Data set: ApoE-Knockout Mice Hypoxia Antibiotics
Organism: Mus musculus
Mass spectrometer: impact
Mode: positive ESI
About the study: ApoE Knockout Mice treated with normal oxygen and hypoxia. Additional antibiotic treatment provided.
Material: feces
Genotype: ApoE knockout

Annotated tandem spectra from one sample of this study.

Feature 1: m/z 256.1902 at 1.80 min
> 50 % at m/z 220.1684 [C14H22NO+], 238.1793 [C14H24NO2+], 256.1902 [C14H26NO3+ (precursor)].
10–50 % at m/z 96.0795 [C6H10N+], 110.0703, 122.0945, 221.1703, 239.1848.
≤ 10 % at m/z 91.0546 [C7H7+], 105.0697 [C8H9+], 107.0846 [C8H11+], 108.0808 [C7H10N+], 110.0957 [C7H12N+], 120.0798 [C8H10N+], 124.1082, 148.0848, 163.1121, 192.1706.
Call: C14H26NO3+; most likely C14H25NO3 as [M+H]+. No structure assigned.

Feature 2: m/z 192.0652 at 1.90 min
> 50 % at m/z 128.0491 [C9H6N+], 146.0595 [C9H8NO+].
10–50 % at m/z 118.0659, 129.0502, 132.0428.
≤ 10 % at m/z 103.0198, 104.0467, 105.0703 [C8H9+], 117.0566, 147.0631, 160.0766, 162.0910.
Call: Composition C10H10NO3+; not identified further. This ion alone may not settle the call.

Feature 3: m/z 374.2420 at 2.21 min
> 50 % at m/z 219.1739 [C15H23O+].
10–50 % at m/z 110.0705 [C5H8N3+], 156.0762 [C6H10N3O2+], 203.1416 [C14H19O+], 220.1767.
≤ 10 % at m/z 119.0855, 133.0968, 159.0821, 161.1329, 173.0972, 175.1503, 180.1079, 185.0963, 204.1455, 207.1173.
Call: C21H32N3O3+; most likely C21H31N3O3 as [M+H]+. No structure assigned.
Structure candidates for C21H31N3O3 [M+H]+, most likely first: CC(C)(C)c1cc(CNC(Cc2cnc[nH]2)C(=O)O)cc(C(C)(C)C)c1O (in silico): 20%; none of these: 80%

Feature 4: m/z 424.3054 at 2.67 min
> 50 % at m/z 353.2462 [C24H33O2+], 389.2661 [C24H37O4+].
10–50 % at m/z 119.0852 [C9H11+], 121.0991, 131.0843 [C10H11+], 135.1156 [C10H15+], 145.0987, 147.1142, 157.1000 [C12H13+], 159.1167 [C12H15+], 173.1323 [C13H17+], 175.1126, 185.1300, 189.1266 [C13H17O+], 193.1224 [C12H17O2+], 195.1372 [C12H19O2+], 335.2362 [C24H31O+], 371.2616.
Call: Composition C24H42NO5+; not identified further. Likely class: Steroids and steroid derivatives.
Structure candidates for C24H38O5 [M+NH4]+, most likely first: 3-alpha-7-beta-12-keto, CC(CCC(=O)O)C1CCC2C3C(O)CC4CC(O)CCC4(C)C3CC(=O)C12C: 26%; CC(CCC(=O)O)C1CCC2C3OC(=O)CC4CC(O)CCC4(C)C3CCC12C: 8%; CC(CCC(=O)O)C1CCC2C3C(CCC12C)C1(C)CCC(O)CC1(O)C3C=O: 4%; CC(CCC(=O)O)C1CCC2C3CC(O)C4CC(O)CCC4(C)C3CC(=O)C12C: 3%; none of these: 59%

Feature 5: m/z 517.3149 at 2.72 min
> 50 % at m/z 173.1315 [C13H17+], 175.1475 [C13H19+], 189.1632 [C14H21+].
10–50 % at m/z 121.1008 [C9H13+], 133.1021, 145.1005 [C11H13+], 147.1151, 161.1311 [C12H17+], 163.1470 [C12H19+], 168.1012, 177.1255, 187.1476 [C14H19+], 203.1803, 215.1420 [C15H19O+], 219.1368 [C14H19O2+], 233.1546, 425.3044 [C28H41O3+], 453.2979 [C29H41O4+].
Call: C30H45O7+; most likely C30H44O7 as [M+H]+. No structure assigned.

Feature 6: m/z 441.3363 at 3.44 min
> 50 % at m/z 95.0845 [C7H11+], 107.0850 [C8H11+], 109.1007 [C8H13+], 119.0840, 121.1000 [C9H13+], 133.1010 [C10H13+], 135.1158 [C10H15+], 145.0986, 147.1153 [C11H15+], 159.1165 [C12H15+], 161.1302, 171.1166 [C13H15+], 173.1316 [C13H17+], 175.1465 [C13H19+], 177.1644, 187.1484, 201.1627 [C15H21+].
10–50 % at m/z 191.1781 [C14H23+].
Call: Composition C29H45O3+; not identified further.

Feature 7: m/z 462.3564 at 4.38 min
> 50 % at m/z 151.0751 [C9H11O2+].
10–50 % at m/z 95.0833, 105.0688 [C8H9+], 123.0814, 149.0954 [C10H13O+], 152.0786, 153.1290, 177.0897 [C11H13O2+], 191.1085.
≤ 10 % at m/z 91.0555, 107.0872, 159.1183, 165.0939, 203.1072, 203.1796, 205.1226, 295.1635, 317.2452 [C21H33O2+].
Call: Composition C28H48NO4+; not identified further.

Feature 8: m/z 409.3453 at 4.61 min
> 50 % at m/z 145.1011 [C11H13+], 201.1631 [C15H21+], 409.3464 [C29H45O+ (precursor)].
10–50 % at m/z 95.0851 [C7H11+], 119.0836, 121.0989, 123.1161 [C9H15+], 133.1026, 149.1328, 159.1158 [C12H15+], 161.1307, 173.1300, 175.1488, 177.1632 [C13H21+], 187.1464 [C14H19+], 203.1777 [C15H23+], 215.1799, 391.3353 [C29H43+].
Call: Composition C29H45O+; not identified further.

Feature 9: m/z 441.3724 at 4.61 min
> 50 % at m/z 161.1311 [C12H17+], 163.1478 [C12H19+], 203.1788 [C15H23+], 215.1794 [C16H23+], 229.1936 [C17H25+].
10–50 % at m/z 95.0851 [C7H11+], 109.1006 [C8H13+], 119.0855 [C9H11+], 133.1010 [C10H13+], 135.1152, 147.1165 [C11H15+], 149.1332, 159.1161 [C12H15+], 175.1457, 177.1627 [C13H21+], 191.1789 [C14H23+], 201.1607, 247.2046 [C17H27O+].
Call: Composition C30H49O2+; not identified further.

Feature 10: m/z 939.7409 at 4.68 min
> 50 % at m/z 481.3640 [C30H50NaO3+].
10–50 % at m/z 343.2207, 482.3669.
≤ 10 % at m/z 184.0703, 344.2259, 483.3700, 499.3758 [C32H51O4+], 500.3818, 522.3926.
Call: Composition C60H100NaO6+; not identified further. This ion alone may not settle the call.

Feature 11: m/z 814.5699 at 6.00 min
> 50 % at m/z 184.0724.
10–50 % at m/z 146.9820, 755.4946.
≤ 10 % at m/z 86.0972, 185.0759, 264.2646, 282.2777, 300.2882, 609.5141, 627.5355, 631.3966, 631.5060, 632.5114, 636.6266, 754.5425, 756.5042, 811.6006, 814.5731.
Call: No confident match or formula.

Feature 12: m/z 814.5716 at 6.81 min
> 50 % at m/z 184.0728.
10–50 % at m/z 146.9816 [C2H5NaO4P+], 631.5026, 755.5041, 756.5003, 814.5731 [C46H82NNaO7P+ (precursor)].
≤ 10 % at m/z 86.0945, 177.1174, 185.0784, 235.1109 [C17H15O+], 263.2637, 264.2700, 265.2466, 269.2522, 632.5102 [C37H72NNaO3P+], 636.6257, 754.5266, 755.3856.
Call: Composition C46H82NNaO7P+; not identified further. Likely class: Glycerophospholipids. This ion alone may not settle the call.
